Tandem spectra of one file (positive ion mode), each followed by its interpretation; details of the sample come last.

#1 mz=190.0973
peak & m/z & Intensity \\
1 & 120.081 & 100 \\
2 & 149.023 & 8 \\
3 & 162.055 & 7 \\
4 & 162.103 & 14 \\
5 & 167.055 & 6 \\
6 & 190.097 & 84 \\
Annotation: Fragment formulas: 162.103 C9H12N3+, 120.081 C8H10N+. Ion C10H12N3O+, likely [M+H]+ of C10H11N3O; structure open. RT = 8.7 min.
Candidates for C10H11N3O [M+H]+, with the chance of each: 2-amino-4-benzyl-1,4-dihydroimidazol-5-one, NC1=NC(Cc2ccccc2)C(=O)N1 (0.13); other (0.87)

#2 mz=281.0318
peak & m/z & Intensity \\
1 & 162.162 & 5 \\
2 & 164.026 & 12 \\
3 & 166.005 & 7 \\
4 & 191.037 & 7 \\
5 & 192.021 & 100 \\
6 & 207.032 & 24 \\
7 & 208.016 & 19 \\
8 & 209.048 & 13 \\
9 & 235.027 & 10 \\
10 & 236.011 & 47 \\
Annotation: Ion formula C12H10ClN2O4+; adduct and structure open. RT = 8.7 min

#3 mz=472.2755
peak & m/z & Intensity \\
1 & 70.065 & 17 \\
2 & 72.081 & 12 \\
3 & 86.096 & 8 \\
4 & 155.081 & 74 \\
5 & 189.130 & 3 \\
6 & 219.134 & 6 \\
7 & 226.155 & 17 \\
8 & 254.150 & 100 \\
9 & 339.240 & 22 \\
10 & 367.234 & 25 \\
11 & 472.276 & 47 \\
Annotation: Ion C21H38N5O7+, likely [M+H]+ of C21H37N5O7; structure open. Likely class: Polypeptides. RT = 8.8 min.
Candidates for C21H37N5O7 [M+H]+, with the chance of each: CCC(C)C(NC(=O)C(NC(=O)CNC(=O)C1CCCN1)C(C)C)C(=O)NC(CO)C(=O)O (in silico) (0.10); CC(C)CC(NC(=O)C(NC(=O)CNC(=O)C1CCCN1)C(C)C)C(=O)NC(CO)C(=O)O (in silico) (0.04); other (0.86)

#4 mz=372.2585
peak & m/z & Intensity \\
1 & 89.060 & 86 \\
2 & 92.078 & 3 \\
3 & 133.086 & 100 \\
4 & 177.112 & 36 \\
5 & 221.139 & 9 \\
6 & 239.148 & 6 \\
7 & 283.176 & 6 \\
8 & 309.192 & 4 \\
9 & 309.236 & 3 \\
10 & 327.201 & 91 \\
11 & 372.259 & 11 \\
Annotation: Fragments: 327.201 C14H31O8+, 133.086 C6H13O3+. Ion C16H38NO8+, likely [M+NH4]+ of C16H34O8; structure open. RT = 8.8 min.
Candidates for C16H34O8 [M+NH4]+, with the chance of each: CCOCCOCCOCCOCCOCCOCCOCCO (0.20); other (0.80)

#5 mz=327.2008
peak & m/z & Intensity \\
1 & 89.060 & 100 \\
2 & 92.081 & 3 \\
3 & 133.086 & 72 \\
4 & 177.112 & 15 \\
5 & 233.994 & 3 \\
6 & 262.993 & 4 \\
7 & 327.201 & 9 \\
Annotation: C14H30O8, seen as [M+H]+; assigned to heptaethylene glycol, OCCOCCOCCOCCOCCOCCOCCO. Likely class: Organooxygen compounds. RT = 8.8 min.
Candidates for C14H30O8 [M+H]+, with the chance of each: heptaethylene glycol, OCCOCCOCCOCCOCCOCCOCCO (0.97); other (0.03)

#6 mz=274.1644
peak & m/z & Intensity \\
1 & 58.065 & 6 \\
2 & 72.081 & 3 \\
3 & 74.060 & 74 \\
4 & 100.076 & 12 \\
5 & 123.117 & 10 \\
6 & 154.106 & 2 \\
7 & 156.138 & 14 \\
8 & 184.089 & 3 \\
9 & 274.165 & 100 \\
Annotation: Fragment formulas: 156.138 C9H18NO+, 123.117 C9H15+, 100.076 C5H10NO+, 74.060 C3H8NO+, 58.065 C3H8N+. Ion C13H24NO5+, likely [M+H]+ of C13H23NO5; structure open. RT = 8.8 min.
Candidates for C13H23NO5 [M+H]+, with the chance of each: CC1(C)CC(OC(=O)CCC(=O)O)CC(C)(C)N1O (0.42); CC(C(=O)O)C(=O)OC1CC(C)(C)N(O)C(C)(C)C1 (0.17); CC1(C)CCC(OC(=O)CCC(=O)O)C(C)(C)N1O (0.06); 1-O-ethyl 2-O-(1-hydroxy-2,2,6,6-tetramethylpiperidin-4-yl), CCOC(=O)C(=O)OC1CC(C)(C)N(O)C(C)(C)C1 (0.05); CC1(C)C(O)CCN(OC(=O)CCC(=O)O)C1(C)C (0.05); other (0.25)

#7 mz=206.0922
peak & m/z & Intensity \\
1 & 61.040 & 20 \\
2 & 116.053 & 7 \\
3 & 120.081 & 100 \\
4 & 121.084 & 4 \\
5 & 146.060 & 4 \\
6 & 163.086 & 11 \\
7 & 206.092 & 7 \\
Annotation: Ion formula C10H12N3O2+; adduct and structure open. RT = 8.9 min.
Candidates for C10H11N3O2 [M+H]+, with the chance of each: 6-benzyl-1,3,5-triazinane-2,4-dione, O=C1NC(=O)NC(Cc2ccccc2)N1 (0.07); NC1=NC(=O)NC(Cc2ccccc2)O1 (in silico) (0.07); other (0.86)

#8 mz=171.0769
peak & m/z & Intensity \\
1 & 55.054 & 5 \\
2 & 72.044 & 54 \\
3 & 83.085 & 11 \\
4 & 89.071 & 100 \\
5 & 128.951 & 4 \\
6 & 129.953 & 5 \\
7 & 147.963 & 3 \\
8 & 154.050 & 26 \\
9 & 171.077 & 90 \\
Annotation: Fragments: 89.071 C3H9N2O+, 72.044 C3H6NO+. Ion C7H11N2O3+, likely [M+H]+ of C7H10N2O3; structure open. RT = 9.0 min.
Candidates for C7H10N2O3 [M+H]+, with the chance of each: 1-methyl-5-imidazolelactic acid, Cn1cncc1CC(O)C(=O)O (0.51); other (0.49)

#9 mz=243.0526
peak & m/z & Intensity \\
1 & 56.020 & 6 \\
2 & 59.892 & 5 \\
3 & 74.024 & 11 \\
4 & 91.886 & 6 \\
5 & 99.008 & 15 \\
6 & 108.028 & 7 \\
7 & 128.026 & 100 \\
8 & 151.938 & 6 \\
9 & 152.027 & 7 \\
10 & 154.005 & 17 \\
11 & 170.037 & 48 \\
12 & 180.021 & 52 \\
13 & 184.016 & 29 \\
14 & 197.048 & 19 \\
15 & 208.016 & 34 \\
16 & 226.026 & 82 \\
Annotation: [M+H]+, C10H11ClN2O3, C(C(=O)c1ccc(Cl)cc1N)C(N)C(=O)O, 4-Chlorokynurenine [level 2]. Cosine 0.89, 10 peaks. RT = 9.1 min

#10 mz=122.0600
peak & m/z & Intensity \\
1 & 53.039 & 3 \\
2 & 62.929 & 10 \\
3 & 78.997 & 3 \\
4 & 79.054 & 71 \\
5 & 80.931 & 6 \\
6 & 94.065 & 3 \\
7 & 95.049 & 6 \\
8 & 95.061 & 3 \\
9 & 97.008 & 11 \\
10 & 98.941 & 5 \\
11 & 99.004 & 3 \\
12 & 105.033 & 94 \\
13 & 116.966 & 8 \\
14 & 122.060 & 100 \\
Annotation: Fragment formulas: 105.033 C7H5O+, 79.054 C6H7+. Ion formula C7H8NO+; adduct and structure open. RT = 9.1 min

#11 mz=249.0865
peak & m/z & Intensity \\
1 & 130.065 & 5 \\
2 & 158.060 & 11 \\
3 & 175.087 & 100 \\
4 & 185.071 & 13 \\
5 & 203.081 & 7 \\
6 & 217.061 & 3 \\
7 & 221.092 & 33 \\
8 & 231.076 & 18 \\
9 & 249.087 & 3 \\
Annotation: Ion C12H13N2O4+, likely [M+H]+ of C12H12N2O4; structure open. RT = 9.1 min.
Candidates for C12H12N2O4 [M+H]+, with the chance of each: 2-formamido-3-(5-hydroxy-1H-indol-3-yl)propanoic acid, O=CNC(Cc1c[nH]c2ccc(O)cc12)C(=O)O (0.45); O=CNC(CC1C(=O)Nc2ccccc21)C(=O)O (in silico) (0.03); other (0.52)

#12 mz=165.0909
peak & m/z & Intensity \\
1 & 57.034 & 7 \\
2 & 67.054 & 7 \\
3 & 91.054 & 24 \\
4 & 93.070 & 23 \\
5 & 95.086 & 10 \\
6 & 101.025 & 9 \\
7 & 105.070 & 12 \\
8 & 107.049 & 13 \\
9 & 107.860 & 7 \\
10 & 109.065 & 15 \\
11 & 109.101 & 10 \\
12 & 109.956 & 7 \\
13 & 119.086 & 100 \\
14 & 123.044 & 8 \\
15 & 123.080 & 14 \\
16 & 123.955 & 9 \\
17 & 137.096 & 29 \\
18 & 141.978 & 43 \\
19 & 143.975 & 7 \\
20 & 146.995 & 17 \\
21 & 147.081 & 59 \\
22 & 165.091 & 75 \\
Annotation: Fragments: 147.081 C10H11O+, 137.096 C9H13O+, 119.086 C9H11+, 91.054 C7H7+. Ion formula C10H13O2+; adduct and structure open. RT = 9.2 min

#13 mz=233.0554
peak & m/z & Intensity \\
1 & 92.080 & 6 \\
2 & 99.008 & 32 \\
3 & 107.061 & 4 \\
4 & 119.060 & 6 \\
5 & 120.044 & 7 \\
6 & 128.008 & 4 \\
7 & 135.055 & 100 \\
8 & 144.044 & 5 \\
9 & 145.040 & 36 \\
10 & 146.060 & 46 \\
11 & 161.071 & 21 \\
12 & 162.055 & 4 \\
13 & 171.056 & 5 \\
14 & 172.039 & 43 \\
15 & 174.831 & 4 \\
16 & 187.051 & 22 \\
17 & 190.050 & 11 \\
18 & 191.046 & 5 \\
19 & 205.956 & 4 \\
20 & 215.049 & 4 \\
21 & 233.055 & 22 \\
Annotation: Ion formula C11H9N2O4+; adduct and structure open. RT = 9.2 min

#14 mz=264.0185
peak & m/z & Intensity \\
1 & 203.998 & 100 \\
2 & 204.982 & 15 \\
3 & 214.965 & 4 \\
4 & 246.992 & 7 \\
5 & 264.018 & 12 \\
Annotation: Ion C10H12Cl2NO3+, likely [M+H]+ of C10H11Cl2NO3; structure open. RT = 9.2 min.
Candidates for C10H11Cl2NO3 [M+H]+, with the chance of each: COC(=O)C(N)Cc1cc(Cl)c(O)c(Cl)c1 (in silico) (0.20); other (0.80)

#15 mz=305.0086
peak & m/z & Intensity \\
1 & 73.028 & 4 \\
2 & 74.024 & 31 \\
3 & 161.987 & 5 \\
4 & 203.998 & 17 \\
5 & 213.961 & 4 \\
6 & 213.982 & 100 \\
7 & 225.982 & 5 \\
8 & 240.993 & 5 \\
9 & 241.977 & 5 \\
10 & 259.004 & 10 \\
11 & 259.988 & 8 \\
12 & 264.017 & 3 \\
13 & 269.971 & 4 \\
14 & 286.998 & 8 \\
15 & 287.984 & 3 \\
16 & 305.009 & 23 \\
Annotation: Ion C11H11Cl2N2O4+, likely [M+H]+ of C11H10Cl2N2O4; structure open. RT = 9.2 min.
Candidates for C11H10Cl2N2O4 [M+H]+, with the chance of each: NC(CC(=O)c1cc(Cl)cc(Cl)c1NC=O)C(=O)O (in silico) (0.11); NC(CC(=O)c1cc(Cl)c(Cl)cc1NC=O)C(=O)O (in silico) (0.07); other (0.82)

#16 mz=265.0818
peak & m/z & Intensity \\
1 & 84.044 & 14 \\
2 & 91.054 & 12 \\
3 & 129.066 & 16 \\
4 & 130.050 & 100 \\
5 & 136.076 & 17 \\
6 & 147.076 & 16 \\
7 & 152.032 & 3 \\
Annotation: Fragments: 136.076 C8H10NO+, 130.050 C5H8NO3+, 129.066 C5H9N2O2+, 84.044 C4H6NO+. Formula only (level 4): C12H12N2O5, [M+H]+. RT = 9.3 min

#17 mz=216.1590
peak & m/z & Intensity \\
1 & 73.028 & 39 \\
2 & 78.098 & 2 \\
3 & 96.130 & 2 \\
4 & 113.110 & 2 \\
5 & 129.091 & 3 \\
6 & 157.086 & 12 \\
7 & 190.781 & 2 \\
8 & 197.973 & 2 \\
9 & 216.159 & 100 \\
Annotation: Ion formula C11H22NO3+; adduct and structure open. RT = 9.4 min

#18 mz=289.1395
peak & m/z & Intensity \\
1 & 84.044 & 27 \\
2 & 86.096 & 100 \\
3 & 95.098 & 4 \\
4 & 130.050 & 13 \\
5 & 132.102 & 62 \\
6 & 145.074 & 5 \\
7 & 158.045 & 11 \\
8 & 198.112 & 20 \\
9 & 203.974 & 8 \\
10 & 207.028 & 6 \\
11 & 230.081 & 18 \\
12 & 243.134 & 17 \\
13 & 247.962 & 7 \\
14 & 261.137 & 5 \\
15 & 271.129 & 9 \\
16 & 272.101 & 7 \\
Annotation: Ion C12H21N2O6+, likely [M+H]+ of C12H20N2O6; structure open. RT = 9.4 min

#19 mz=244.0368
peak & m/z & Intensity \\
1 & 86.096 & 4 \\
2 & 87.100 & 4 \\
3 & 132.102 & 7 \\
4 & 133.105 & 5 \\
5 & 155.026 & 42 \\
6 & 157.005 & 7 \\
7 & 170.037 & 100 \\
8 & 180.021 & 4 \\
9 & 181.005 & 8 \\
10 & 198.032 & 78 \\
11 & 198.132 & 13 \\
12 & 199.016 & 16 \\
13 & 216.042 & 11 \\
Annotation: Fragments: 216.042 C9H11ClNO3+, 199.016 C9H8ClO3+, 198.032 C9H9ClNO2+, 181.005 C9H6ClO2+, 170.037 C8H9ClNO+, 155.026 C8H8ClO+. Ion C10H11ClNO4+, likely [M+H]+ of C10H10ClNO4; structure open. Likely class: Carboxylic acids and derivatives. RT = 9.6 min.
Candidates for C10H10ClNO4 [M+H]+, with the chance of each: 3-(3-chloro-4-hydroxyphenyl)-2-formamidopropanoic acid, O=CNC(Cc1ccc(O)c(Cl)c1)C(=O)O (in silico) (0.19); other (0.81)

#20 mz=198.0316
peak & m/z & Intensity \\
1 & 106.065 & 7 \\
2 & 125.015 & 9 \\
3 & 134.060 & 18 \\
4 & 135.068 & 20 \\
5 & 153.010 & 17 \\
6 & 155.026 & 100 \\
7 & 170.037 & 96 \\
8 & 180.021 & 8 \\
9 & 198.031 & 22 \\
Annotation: Fragment formulas: 170.037 C8H9ClNO+, 155.026 C8H8ClO+, 153.010 C8H6ClO+, 134.060 C8H8NO+. Ion formula C9H9ClNO2+; adduct and structure open. RT = 9.6 min.
Candidates for C9H10ClNO3 [M+H-H2O]+, with the chance of each: 3-Chlorotyrosine, NC(Cc1ccc(O)c(Cl)c1)C(=O)O (0.30); other (0.70)

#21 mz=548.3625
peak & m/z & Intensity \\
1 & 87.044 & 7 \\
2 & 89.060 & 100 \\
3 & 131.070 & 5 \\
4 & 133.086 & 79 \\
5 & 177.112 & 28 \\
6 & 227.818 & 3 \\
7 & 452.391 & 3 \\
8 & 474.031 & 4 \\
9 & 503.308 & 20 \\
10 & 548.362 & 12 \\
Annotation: Main product ions: 503.308 C22H47O12+, 177.112 C8H17O4+, 133.086 C6H13O3+, 131.070 C6H11O3+, 89.060 C4H9O2+, 87.044 C4H7O2+. Ion C24H54NO12+, likely [M+NH4]+ of C24H50O12; structure open. RT = 9.7 min.
Candidates for C24H50O12 [M+NH4]+, with the chance of each: CCOCCOCCOCCOCCOCCOCCOCCOCCOCCOCCOCCO (in silico) (0.13); other (0.87)

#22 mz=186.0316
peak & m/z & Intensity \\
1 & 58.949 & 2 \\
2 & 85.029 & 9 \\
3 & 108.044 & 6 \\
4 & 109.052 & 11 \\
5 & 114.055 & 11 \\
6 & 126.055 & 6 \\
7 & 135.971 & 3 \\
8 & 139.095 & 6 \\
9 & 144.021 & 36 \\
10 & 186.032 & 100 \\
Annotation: Ion C8H9ClNO2+, likely [M+H]+ of C8H8ClNO2; structure open. RT = 9.8 min.
Candidates for C8H8ClNO2 [M+H]+, with the chance of each: N-(3-chloro-4-hydroxyphenyl)acetamide, CC(=O)Nc1ccc(O)c(Cl)c1 (0.41); other (0.59)

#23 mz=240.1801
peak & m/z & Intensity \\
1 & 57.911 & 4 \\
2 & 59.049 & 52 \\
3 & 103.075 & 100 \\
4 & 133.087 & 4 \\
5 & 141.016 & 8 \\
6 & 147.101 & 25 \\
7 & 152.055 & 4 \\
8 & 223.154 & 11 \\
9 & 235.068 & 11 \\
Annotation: C10H22O5, seen as [M+NH4]+; assigned to Tetraglyme, COCCOCCOCCOCCOC. Likely class: Organooxygen compounds. RT = 9.8 min.
Candidates for C10H22O5 [M+NH4]+, with the chance of each: Tetraglyme, COCCOCCOCCOCCOC (0.97); other (0.03)

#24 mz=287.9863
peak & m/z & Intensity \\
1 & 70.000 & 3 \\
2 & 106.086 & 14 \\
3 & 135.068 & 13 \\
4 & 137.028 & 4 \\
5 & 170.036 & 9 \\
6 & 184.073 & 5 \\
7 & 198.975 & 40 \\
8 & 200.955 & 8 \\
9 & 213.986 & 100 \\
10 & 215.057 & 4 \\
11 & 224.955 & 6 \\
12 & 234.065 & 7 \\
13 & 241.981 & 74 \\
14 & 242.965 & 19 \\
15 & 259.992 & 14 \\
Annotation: Ion C10H11BrNO4+, likely [M+H]+ of C10H10BrNO4; structure open. RT = 9.8 min.
Candidates for C10H10BrNO4 [M+H]+, with the chance of each: O=CNC(Cc1ccc(O)c(Br)c1)C(=O)O (in silico) (0.16); other (0.84)

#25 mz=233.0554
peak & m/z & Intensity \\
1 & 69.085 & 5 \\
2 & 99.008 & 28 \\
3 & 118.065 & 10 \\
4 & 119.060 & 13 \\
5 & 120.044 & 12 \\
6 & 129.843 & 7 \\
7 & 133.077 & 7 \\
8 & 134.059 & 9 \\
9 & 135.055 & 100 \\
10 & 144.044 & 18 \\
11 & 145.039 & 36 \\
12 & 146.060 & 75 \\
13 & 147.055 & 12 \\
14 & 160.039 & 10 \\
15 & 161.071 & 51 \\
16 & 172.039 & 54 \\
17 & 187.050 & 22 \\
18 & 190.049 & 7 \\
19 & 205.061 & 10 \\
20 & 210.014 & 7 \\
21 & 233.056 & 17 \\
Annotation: Fragments: 172.039 C10H6NO2+, 146.060 C9H8NO+, 135.055 C7H7N2O+. Ion formula C11H9N2O4+; adduct and structure open. RT = 9.9 min

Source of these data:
Organism: Homo sapiens
Method: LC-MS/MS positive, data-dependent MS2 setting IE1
Material: serum
Title: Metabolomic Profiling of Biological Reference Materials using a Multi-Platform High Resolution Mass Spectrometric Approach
Tags: Metabolomics, Biofluid
